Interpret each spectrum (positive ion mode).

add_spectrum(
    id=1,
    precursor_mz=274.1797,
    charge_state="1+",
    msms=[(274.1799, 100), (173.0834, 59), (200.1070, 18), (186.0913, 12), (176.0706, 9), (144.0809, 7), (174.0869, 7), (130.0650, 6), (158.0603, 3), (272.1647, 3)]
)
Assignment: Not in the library, but it fragments like HMHQ (CCCCCCCc1nc2ccccc2c(O)c1C) offset by +15.9949 = +O. Likely C17H23NO2, observed as [M+H]+. Reads as an extra oxygen (hydroxylated or oxidized form). The link is tentative. Retention time: 590 s.
Peak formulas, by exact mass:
  274.1799 = C17H24NO2+ (precursor)
  200.1070 = C13H14NO+ loss of C4H10O
  186.0913 = C12H12NO+ loss of C5H12O
  176.0706 = C10H10NO2+ loss of C7H14
  173.0834 = C11H11NO+•
  144.0809 = C10H10N+ loss of C7H14O2
  130.0650 = C9H8N+ loss of C8H16O2

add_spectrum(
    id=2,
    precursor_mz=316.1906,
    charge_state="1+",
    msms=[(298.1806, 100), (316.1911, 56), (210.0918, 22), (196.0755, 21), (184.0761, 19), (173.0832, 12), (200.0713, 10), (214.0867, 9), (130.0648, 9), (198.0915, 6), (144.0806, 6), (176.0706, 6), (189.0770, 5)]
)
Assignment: C19H26NO3+; most likely C19H25NO3 as [M+H]+. No structure assigned. Retention time: 592 s.
Peak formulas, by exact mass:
  316.1911 = C19H26NO3+ (precursor)
  298.1806 = C19H24NO2+ loss of H2O
  214.0867 = C13H12NO2+ loss of C6H14O
  200.0713 = C12H10NO2+ loss of C7H16O
  198.0915 = C13H12NO+ loss of C6H14O2
  184.0761 = C12H10NO+ loss of C7H16O2
  176.0706 = C10H10NO2+ loss of C9H16O
  173.0832 = C11H11NO+•
  144.0806 = C10H10N+ loss of C9H16O3
  130.0648 = C9H8N+ loss of C10H18O3

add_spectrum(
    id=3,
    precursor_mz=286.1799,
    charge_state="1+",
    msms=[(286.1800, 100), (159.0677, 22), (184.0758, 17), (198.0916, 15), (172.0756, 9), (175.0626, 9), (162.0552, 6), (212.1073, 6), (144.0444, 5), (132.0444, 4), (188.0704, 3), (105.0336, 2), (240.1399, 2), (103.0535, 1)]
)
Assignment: [M+H]+ of C18H23NO2; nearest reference C(=CCc1c(C)c(O)c2ccccc2[n+]1[O-])CCCCC, or a close isomer. Retention time: 596 s.
Peak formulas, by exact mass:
  286.1800 = C18H24NO2+ (precursor)
  212.1073 = C14H14NO+ loss of C4H10O
  198.0916 = C13H12NO+ loss of C5H12O
  188.0704 = C11H10NO2+ loss of C7H14
  184.0758 = C12H10NO+ loss of C6H14O
  175.0626 = C10H9NO2+•
  172.0756 = C11H10NO+ loss of C7H14O
  162.0552 = C9H8NO2+ loss of C9H16
  159.0677 = C10H9NO+•
  144.0444 = C9H6NO+ loss of C9H18O
  132.0444 = C8H6NO+ loss of C10H18O
  103.0535 = C8H7+ loss of C10H17NO2

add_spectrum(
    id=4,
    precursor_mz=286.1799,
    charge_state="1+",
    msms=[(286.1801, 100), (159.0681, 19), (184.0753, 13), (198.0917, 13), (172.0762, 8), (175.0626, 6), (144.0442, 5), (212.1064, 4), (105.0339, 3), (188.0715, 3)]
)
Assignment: Best formula C18H23NO2 as [M+H]+; not identified further. Retention time: 597 s.
Peak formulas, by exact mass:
  286.1801 = C18H24NO2+ (precursor)
  212.1064 = C14H14NO+ loss of C4H10O
  198.0917 = C13H12NO+ loss of C5H12O
  188.0715 = C11H10NO2+ loss of C7H14
  184.0753 = C12H10NO+ loss of C6H14O
  175.0626 = C10H9NO2+•
  172.0762 = C11H10NO+ loss of C7H14O
  159.0681 = C10H9NO+•
  144.0442 = C9H6NO+ loss of C9H18O
  105.0339 = C7H5O+ loss of C11H19NO

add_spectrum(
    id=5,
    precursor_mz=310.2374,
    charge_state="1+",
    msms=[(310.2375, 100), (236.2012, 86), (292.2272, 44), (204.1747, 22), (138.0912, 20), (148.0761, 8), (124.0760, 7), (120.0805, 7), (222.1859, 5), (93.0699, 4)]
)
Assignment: The ion is C18H32NO3+. Retention time: 605 s.
Peak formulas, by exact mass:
  310.2375 = C18H32NO3+ (precursor)
  292.2272 = C18H30NO2+ loss of H2O
  236.2012 = C15H26NO+ loss of C3H6O2
  222.1859 = C14H24NO+ loss of C4H8O2
  204.1747 = C14H22N+ loss of C4H10O3
  148.0761 = C9H10NO+ loss of C9H22O2
  138.0912 = C8H12NO+ loss of C10H20O2
  124.0760 = C7H10NO+ loss of C11H22O2
  120.0805 = C8H10N+ loss of C10H22O3
  93.0699 = C7H9+

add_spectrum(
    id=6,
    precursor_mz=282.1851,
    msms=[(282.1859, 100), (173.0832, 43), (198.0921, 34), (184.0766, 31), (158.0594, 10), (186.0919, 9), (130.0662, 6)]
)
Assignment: No annotation. Retention time: 610 s.

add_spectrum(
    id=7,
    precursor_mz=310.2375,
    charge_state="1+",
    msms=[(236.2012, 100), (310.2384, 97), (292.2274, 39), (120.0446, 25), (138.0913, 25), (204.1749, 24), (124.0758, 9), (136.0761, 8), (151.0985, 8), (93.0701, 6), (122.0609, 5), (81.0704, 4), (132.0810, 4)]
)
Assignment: The ion is C18H32NO3+. Retention time: 613 s.
Peak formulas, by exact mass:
  310.2384 = C18H32NO3+ (precursor)
  292.2274 = C18H30NO2+ loss of H2O
  236.2012 = C15H26NO+ loss of C3H6O2
  204.1749 = C14H22N+ loss of C4H10O3
  138.0913 = C8H12NO+ loss of C10H20O2
  136.0761 = C8H10NO+ loss of C10H22O2
  132.0810 = C9H10N+ loss of C9H22O3
  124.0758 = C7H10NO+ loss of C11H22O2
  122.0609 = C7H8NO+ loss of C11H24O2
  120.0446 = C7H6NO+ loss of C11H26O2
  93.0701 = C7H9+
  81.0704 = C6H9+

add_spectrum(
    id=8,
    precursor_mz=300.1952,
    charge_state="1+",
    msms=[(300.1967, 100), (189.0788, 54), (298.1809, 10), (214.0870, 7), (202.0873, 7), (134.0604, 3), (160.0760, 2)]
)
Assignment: C19H26NO2+; most likely C19H25NO2 as [M+H]+. No structure assigned. Likely class: Quinolines and derivatives. Retention time: 617 s.
Candidates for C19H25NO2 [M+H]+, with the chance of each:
  1-hydroxy-3-methyl-2-[(E)-non-2-enyl]quinolin-4-one, CCCCCCC=CCc1c(C)c(=O)c2ccccc2n1O 27%
  CCCCCCC=CCc1[nH]c2cccc(O)c2c(=O)c1C (in silico) 5%
  none of these 68%
Peak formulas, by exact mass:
  300.1967 = C19H26NO2+ (precursor)
  214.0870 = C13H12NO2+ loss of C6H14
  189.0788 = C11H11NO2+•
  160.0760 = C10H10NO+ loss of C9H16O
  134.0604 = C8H8NO+ loss of C11H18O

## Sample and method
Species: Burkholderia thailandensis
Acquired on: impact II
Preparation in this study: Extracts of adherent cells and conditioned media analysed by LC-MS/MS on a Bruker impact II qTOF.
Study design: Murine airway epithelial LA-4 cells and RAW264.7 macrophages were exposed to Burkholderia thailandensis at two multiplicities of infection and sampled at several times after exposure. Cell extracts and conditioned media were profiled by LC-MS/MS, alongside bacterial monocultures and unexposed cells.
Material: bacterial culture extract
Strain: E264
Dataset: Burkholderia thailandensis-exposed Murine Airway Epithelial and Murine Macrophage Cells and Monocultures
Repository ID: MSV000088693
